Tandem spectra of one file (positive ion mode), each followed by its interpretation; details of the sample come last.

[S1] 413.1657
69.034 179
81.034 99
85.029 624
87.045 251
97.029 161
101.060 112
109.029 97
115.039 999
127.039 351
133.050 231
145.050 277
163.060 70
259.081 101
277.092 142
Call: Ion C16H29O12+, likely [M+H]+ of C16H28O12; structure open. Collision energy 27.5.
Annotated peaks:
69.034 C4H5O+
81.034 C5H5O+
85.029 C4H5O2+
87.045 C4H7O2+
97.029 C5H5O2+
101.060 C5H9O2+
109.029 C6H5O2+
115.039 C5H7O3+
127.039 C6H7O3+
133.050 C5H9O4+
145.050 C6H9O4+
163.060 C6H11O5+
277.092 C11H17O8+ (C5H12O4 lost)

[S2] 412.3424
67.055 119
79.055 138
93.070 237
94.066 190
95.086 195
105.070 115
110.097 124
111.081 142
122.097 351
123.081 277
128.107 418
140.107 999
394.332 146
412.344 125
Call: The ion is C24H46NO4+. Collision energy 27.5.
Annotated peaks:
67.055 C5H7+
79.055 C6H7+
93.070 C7H9+
94.066 C6H8N+
95.086 C7H11+
105.070 C8H9+
110.097 C7H12N+
111.081 C7H11O+
122.097 C8H12N+
123.081 C8H11O+
128.107 C7H14NO+
140.107 C8H14NO+
394.332 C24H44NO3+ (H2O lost)
412.344 C24H46NO4+ precursor

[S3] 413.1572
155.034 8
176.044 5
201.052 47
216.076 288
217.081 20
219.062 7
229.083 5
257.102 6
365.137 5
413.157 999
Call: Ion C21H26NaO7+, likely [M+Na]+ of C21H26O7; structure open. Collision energy 27.5.
Annotated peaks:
201.052 C10H10NaO3+
216.076 C11H13NaO3+•
413.157 C21H26NaO7+ precursor
Structure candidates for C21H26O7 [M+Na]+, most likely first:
C=CCc1cc(OC)c(OC(CO)C(O)c2ccc(O)c(OC)c2)c(OC)c1 (in silico) (0.07)
C=CCc1cc(OC)c(OC(C)C(O)c2cc(O)c(O)c(OC)c2)c(OC)c1 (in silico) (0.06)
something else (0.87)

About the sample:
Species named by the depositors: Stemona japonica
Instrument: Q Exactive
Study: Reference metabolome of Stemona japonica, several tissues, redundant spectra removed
